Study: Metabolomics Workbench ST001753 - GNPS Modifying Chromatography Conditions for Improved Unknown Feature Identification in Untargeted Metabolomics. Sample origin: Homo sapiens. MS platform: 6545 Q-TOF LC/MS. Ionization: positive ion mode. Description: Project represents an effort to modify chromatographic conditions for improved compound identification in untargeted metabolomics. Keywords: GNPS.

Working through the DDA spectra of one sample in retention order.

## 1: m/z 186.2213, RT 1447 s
186.221/1.000 = precursor
159.117/0.016
138.979/0.014
130.159/0.411 = C8H20N+ (loss of C4H8)
128.902/0.016
128.143/0.054 = C8H18N+ (loss of C4H10)
127.955/0.020
122.965/0.012
96.936/0.010
95.954/0.014
93.058/0.015
84.939/0.014
74.097/0.258 = C4H12N+
72.081/0.043 = C4H10N+
68.982/0.019
57.070/0.306 = C4H9+
44.051/0.019
41.039/0.166 = C3H5+
The ion is C12H28N+. Class: Organonitrogen compounds. Estimated probability 1.00.

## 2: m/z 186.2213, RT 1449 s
186.221/1.000 = precursor
144.867/0.011
130.159/0.479 = C8H20N+ (loss of C4H8)
128.144/0.023 = C8H18N+ (loss of C4H10)
125.869/0.024
101.964/0.014
86.094/0.047
85.064/0.021
80.056/0.017
74.097/0.213 = C4H12N+
72.938/0.026
72.080/0.036 = C4H10N+
70.942/0.018
68.963/0.017
57.070/0.441 = C4H9+
43.054/0.013
41.039/0.061 = C3H5+
The ion is C12H28N+. Class: Organonitrogen compounds. Estimated probability 1.00.

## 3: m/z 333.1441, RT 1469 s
333.145/0.354 = precursor
315.133/1.000 = C17H19N2O4+ (loss of H2O)
297.122/0.226 = C17H17N2O3+ (loss of 2 H2O)
291.132/0.430 = C15H19N2O4+ (loss of C2H2O)
290.124/0.168 = C15H18N2O4+•
287.140/0.346
270.116/0.145
269.127/0.477 = C16H17N2O2+ (loss of CH2O2 + H2O)
243.109/0.198 = C11H17NO5+•
233.127/0.322 = C13H17N2O2+
231.110/0.792
217.097/0.190 = C12H13N2O2+
216.103/0.510
215.117/0.729 = C13H15N2O+
212.091/0.144 = C10H14NO4+
190.086/0.762 = C11H12NO2+
189.103/0.165
188.069/0.395 = C11H10NO2+
174.091/0.826 = C11H12NO+
173.082/0.177 = C11H11NO+•
162.091/0.271 = C10H12NO+
148.075/0.160 = C9H10NO+
138.055/0.320 = C7H8NO2+
136.075/0.409 = C8H10NO+
110.059/0.148 = C6H8NO+
101.023/0.247 = C4H5O3+
96.044/0.270 = C5H6NO+
85.029/0.160 = C4H5O2+
Best ion formula, uncertain: C17H21N2O5+. Estimated probability 0.88.

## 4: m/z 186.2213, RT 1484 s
186.221/1.000 = precursor
168.082/0.025
154.897/0.012
130.159/0.501 = C8H20N+ (loss of C4H8)
125.869/0.013
113.956/0.013
111.899/0.015
86.098/0.020
84.960/0.018
81.949/0.010
74.097/0.228 = C4H12N+
72.081/0.047 = C4H10N+
70.064/0.012
57.070/0.456 = C4H9+
53.938/0.015
44.050/0.017
41.039/0.115 = C3H5+
The ion is C12H28N+. Class: Organonitrogen compounds. Estimated probability 1.00.

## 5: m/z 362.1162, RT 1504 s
362.115/1.000 = precursor
313.913/0.015
299.160/0.024
298.154/0.631 = C17H20N3O2+ (loss of O2S)
295.317/0.016
288.338/0.014
283.130/0.063
266.125/0.019
257.129/0.041
214.052/0.221 = C9H12NO3S+
197.039/0.015
195.022/0.276
168.101/0.620 = C9H14NO2+
166.086/0.070 = C9H12NO2+
151.098/0.273 = C9H13NO+•
150.090/0.708 = C9H12NO+
149.070/0.502 = C8H9N2O+
148.059/0.016
136.075/0.035 = C8H10NO+
134.046/0.017
120.080/0.110 = C8H10N+
77.038/0.018 = C6H5+
[M+H]+ of C17H19N3O4S. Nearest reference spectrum Omeprazole sulfone, n1cc(C)c(OC)c(C)c1CS(=O)(=O)c1nc2cc(OC)ccc2[nH]1; the fit is partial, so an isomer is as likely. Belongs to Organoheterocyclic compounds > Benzimidazoles.

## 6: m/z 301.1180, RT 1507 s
301.115/0.034 = precursor
283.171/0.027
283.107/0.125 = C16H15N2O3+ (loss of H2O)
257.126/0.021
256.112/0.055
255.112/1.000 = C15H15N2O2+ (loss of CH2O2)
241.097/0.222 = C14H13N2O2+ (loss of C2H4O2)
240.088/0.077
227.117/0.275 = C14H15N2O+ (loss of C2H2O3)
227.089/0.049
226.109/0.027
225.098/0.023
213.113/0.026
212.104/0.056
210.087/0.071
200.103/0.026
199.092/0.032
194.883/0.029
189.101/0.028
184.109/0.023
168.869/0.022
164.873/0.103
130.062/0.035
96.039/0.027
55.020/0.027
Ion C16H17N2O4+, likely [M+H]+ of C16H16N2O4; structure open. Estimated probability 0.82.
Ranked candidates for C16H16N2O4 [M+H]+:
  C=CC1=C(C)C(=CC2=C(C)C(=CCC(=O)O)C(=O)N2)NC1=O (in silico) 5%
  C=CC1=C(C)C(=O)NC1=CC1=C(C)C(=CCC(=O)O)C(=O)N1 (in silico) 5%
  none of these 90%

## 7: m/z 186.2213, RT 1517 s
186.221/1.000 = precursor
168.989/0.025
138.982/0.020
130.159/0.544 = C8H20N+ (loss of C4H8)
128.144/0.024 = C8H18N+ (loss of C4H10)
126.879/0.012
106.953/0.026
86.095/0.024 = C5H12N+
84.958/0.022
84.938/0.012
74.097/0.192 = C4H12N+
72.081/0.016
71.085/0.025 = C5H11+
57.070/0.241 = C4H9+
55.932/0.014
52.948/0.012
44.050/0.017
41.039/0.188 = C3H5+
The ion is C12H28N+. Class: Organonitrogen compounds. Estimated probability 1.00.

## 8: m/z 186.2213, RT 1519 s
186.221/1.000 = precursor
140.913/0.022
130.158/0.760 = C8H20N+ (loss of C4H8)
128.142/0.031 = C8H18N+ (loss of C4H10)
126.947/0.023
108.970/0.017
96.919/0.016
84.961/0.039
81.951/0.017
74.097/0.250 = C4H12N+
72.938/0.026
57.070/0.444 = C4H9+
43.055/0.038 = C3H7+
43.018/0.026
41.039/0.142 = C3H5+
The ion is C12H28N+. Class: Organonitrogen compounds. Estimated probability 1.00.

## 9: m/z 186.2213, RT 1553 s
186.221/1.000 = precursor
154.977/0.012
141.072/0.012
138.979/0.026
136.930/0.013
130.158/0.401 = C8H20N+ (loss of C4H8)
128.142/0.035
125.868/0.021
124.899/0.010
112.899/0.016
110.969/0.035
98.973/0.022
98.058/0.023
97.966/0.010
86.096/0.008
74.097/0.159 = C4H12N+
72.080/0.042 = C4H10N+
57.070/0.235 = C4H9+
41.039/0.112 = C3H5+
The ion is C12H28N+. Class: Organonitrogen compounds. Estimated probability 1.00.

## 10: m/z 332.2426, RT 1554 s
332.241/0.646 = precursor
314.077/0.039
276.955/0.021
273.166/0.064
270.843/0.022
256.891/0.026
255.156/0.049
255.116/0.027
251.786/0.020
245.178/0.023
241.850/0.024
205.094/0.030
195.863/0.027
181.871/0.021
165.052/0.021
153.126/0.048 = C10H17O+
145.049/0.064 = C6H9O4+
135.115/0.120
123.115/0.020
107.084/0.022
103.038/0.031
85.028/1.000 = C4H5O2+
83.086/0.027
60.081/0.233 = C3H10N+
57.934/0.049
[M+H]+ of CAR 10:0;O, C17H33NO5 (rule-based lipid annotation).

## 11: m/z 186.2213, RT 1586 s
186.221/1.000 = precursor
143.029/0.023
139.863/0.029
130.159/0.629 = C8H20N+ (loss of C4H8)
130.128/0.018
128.143/0.040 = C8H18N+ (loss of C4H10)
126.892/0.030
125.865/0.014
119.084/0.021
116.948/0.015
110.969/0.019
96.937/0.019
86.095/0.041 = C5H12N+
84.079/0.029
74.097/0.235 = C4H12N+
72.937/0.074
72.081/0.025
57.070/0.399 = C4H9+
55.018/0.014
44.050/0.038 = C2H6N+
41.039/0.143 = C3H5+
The ion is C12H28N+. Class: Organonitrogen compounds. Estimated probability 1.00.

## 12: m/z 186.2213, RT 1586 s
186.221/1.000 = precursor
138.980/0.026
130.159/0.502 = C8H20N+ (loss of C4H8)
129.063/0.027
128.141/0.049
120.967/0.010
114.946/0.023
112.899/0.010
111.911/0.011
108.970/0.017
86.095/0.024
84.959/0.015
84.938/0.035
74.097/0.267 = C4H12N+
72.080/0.019
57.070/0.401 = C4H9+
41.039/0.357 = C3H5+
The ion is C12H28N+. Class: Organonitrogen compounds. Estimated probability 1.00.

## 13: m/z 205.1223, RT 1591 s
177.090/0.063 = C11H13O2+ (loss of C2H4)
163.075/0.500 = C10H11O2+ (loss of C3H6)
159.116/0.577 = C12H15+ (loss of CH2O2)
145.063/0.028
131.085/0.132 = C10H11+ (loss of C3H6O2)
121.066/0.027
119.085/0.301 = C9H11+ (loss of C4H6O2)
117.070/0.620 = C9H9+ (loss of C4H8O2)
107.049/1.000 = C7H7O+ (loss of C6H10O)
105.070/0.082 = C8H9+
91.054/0.223 = C7H7+
84.959/0.020
79.053/0.031
77.039/0.036
55.055/0.151 = C4H7+
43.055/0.041 = C3H7+
41.039/0.022
The ion is C13H17O2+. Class: Phenylpropanoic acids. Estimated probability 1.00.

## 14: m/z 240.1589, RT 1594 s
206.123/0.026
205.122/0.634 = C13H17O2+ (loss of H2O + NH3)
198.964/0.029
194.087/0.024
177.088/0.071
163.075/1.000 = C10H11O2+ (loss of C3H11NO)
159.116/0.689 = C12H15+ (loss of CH7NO3)
152.912/0.054
148.968/0.021
147.902/0.070
138.970/0.041
129.066/0.027
119.083/0.034
117.070/0.063 = C9H9+
116.908/0.068
107.049/0.365 = C7H7O+
99.986/0.033
97.076/0.045
96.091/0.030
91.052/0.031
56.057/0.022
55.054/0.044
[M+NH4]+ of C13H18O3. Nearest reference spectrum 2-Hydroxyibuprofen, OC(C)(C)Cc1ccc(C(C)C(=O)O)cc1; the fit is partial, so an isomer is as likely. Compound class: Phenylpropanoids and polyketides > Phenylpropanoic acids.

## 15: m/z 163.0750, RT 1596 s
145.065/0.040
135.117/0.025
123.077/0.067
120.093/0.034
119.085/0.177 = C9H11+ (loss of CO2)
118.077/0.151 = C9H10+•
117.070/0.506 = C9H9+ (loss of CH2O2)
115.053/0.123 = C9H7+ (loss of CH4O2)
109.100/0.029
107.084/0.064 = C8H11+ (loss of C2O2)
107.049/1.000 = C7H7O+ (loss of C3H4O)
105.070/0.106 = C8H9+ (loss of C2H2O2)
105.035/0.046
104.061/0.087
103.055/0.075 = C8H7+ (loss of C2H4O2)
102.954/0.104
102.047/0.028
101.117/0.037
100.932/0.033
93.078/0.041
91.054/0.550 = C7H7+ (loss of C3H4O2)
79.055/0.070 = C6H7+ (loss of C4H4O2)
78.046/0.057
77.038/0.118 = C6H5+ (loss of C4H6O2)
75.949/0.021
73.083/0.038
65.038/0.037
41.040/0.062
The ion is C10H11O2+. Estimated probability 1.00.

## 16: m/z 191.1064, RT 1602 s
163.075/0.101 = C10H11O2+ (loss of C2H4)
145.100/0.565 = C11H13+ (loss of CH2O2)
143.084/0.025
130.079/0.055
128.944/0.020
119.086/0.079 = C9H11+ (loss of C3H4O2)
118.075/0.093
117.070/1.000 = C9H9+ (loss of C3H6O2)
115.054/0.043 = C9H7+ (loss of C3H8O2)
107.049/0.300 = C7H7O+ (loss of C5H8O)
105.069/0.043
91.054/0.131 = C7H7+
67.053/0.025
The ion is C12H15O2+. Possibly formed in the source. Estimated probability 1.00.

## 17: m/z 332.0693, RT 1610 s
332.073/0.081 = precursor
286.026/0.030
243.808/0.029
210.022/0.023 = C9H8NO3S+
204.117/0.023
164.082/0.297 = C8H10N3O+
121.039/0.615 = C6H5N2O+
111.083/0.025
96.065/0.024
95.060/1.000 = C5H7N2+
85.030/0.076
42.034/0.021
Putatively Piroxicam (C15H13N3O4S, [M+H]+): N1(C)C(C(O)=Nc2ccccn2)=C(O)c2ccccc2S1(=O)=O The isomer COC(=O)Nc1nc2ccc(S(=O)(=O)c3ccccc3)cc2[nH]1 fits about as well. Compound class: Benzothiazines.

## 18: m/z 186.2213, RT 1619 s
186.221/1.000 = precursor
141.862/0.011
140.105/0.019
138.981/0.015
130.159/0.522 = C8H20N+ (loss of C4H8)
128.143/0.045 = C8H18N+ (loss of C4H10)
113.964/0.040
96.956/0.015
86.097/0.014
84.958/0.031
74.096/0.126 = C4H12N+
57.071/0.269
55.055/0.022 = C4H7+
41.039/0.131 = C3H5+
The ion is C12H28N+. Class: Organonitrogen compounds. Estimated probability 1.00.

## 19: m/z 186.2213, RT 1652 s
186.221/1.000 = precursor
138.977/0.015
130.159/0.629 = C8H20N+ (loss of C4H8)
128.144/0.051 = C8H18N+ (loss of C4H10)
107.050/0.019
96.936/0.013
84.959/0.029
75.109/0.019
74.097/0.175 = C4H12N+
57.070/0.455 = C4H9+
41.039/0.188 = C3H5+
The ion is C12H28N+. Class: Organonitrogen compounds. Estimated probability 1.00.

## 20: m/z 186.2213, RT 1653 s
186.221/1.000 = precursor
155.958/0.011
140.143/0.015
138.978/0.019
130.158/0.510 = C8H20N+ (loss of C4H8)
128.141/0.040
125.873/0.028
112.896/0.018
110.969/0.017
108.967/0.030
74.096/0.203 = C4H12N+
71.931/0.014
57.070/0.482 = C4H9+
44.049/0.020
41.039/0.137 = C3H5+
The ion is C12H28N+. Class: Organonitrogen compounds. Estimated probability 1.00.

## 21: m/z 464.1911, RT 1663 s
464.191/0.191 = precursor
289.161/0.095
288.158/1.000 = C17H22NO3+
203.070/0.270 = C12H11O3+
137.059/0.040 = C8H9O2+
Ion C23H30NO9+, likely [M+H]+ of C23H29NO9; structure open. Class: Organooxygen compounds. Estimated probability 0.97.
Ranked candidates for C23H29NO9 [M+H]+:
  COc1cc(C=CC=CC(=O)N2CCCCC2)ccc1OC1OC(C(=O)O)C(O)C(O)C1O (in silico) 21%
  COc1ccc(C=CC=CC(=O)N2CCCCC2)cc1OC1OC(C(=O)O)C(O)C(O)C1O (in silico) 3%
  none of these 76%

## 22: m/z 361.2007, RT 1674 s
361.198/1.000 = precursor
343.183/0.168
325.174/0.095
310.894/0.051
307.158/0.048
301.155/0.068
299.165/0.076 = C19H23O3+ (loss of C2H6O2)
284.912/0.080
267.173/0.118 = C19H23O+ (loss of C2H6O4)
266.160/0.057
261.147/0.096 = C16H21O3+
257.153/0.086 = C17H21O2+
243.174/0.063 = C17H23O+
239.135/0.051
235.095/0.133 = C13H15O4+
228.083/0.053
223.146/0.096
223.112/0.064
199.106/0.063
194.904/0.054
165.088/0.063
163.111/0.666 = C11H15O+
161.096/0.074 = C11H13O+
158.097/0.093
155.068/0.078
140.911/0.054
129.017/0.108 = C5H5O4+
57.033/0.075 = C3H5O+
The ion is C21H29O5+. Estimated probability 0.98.
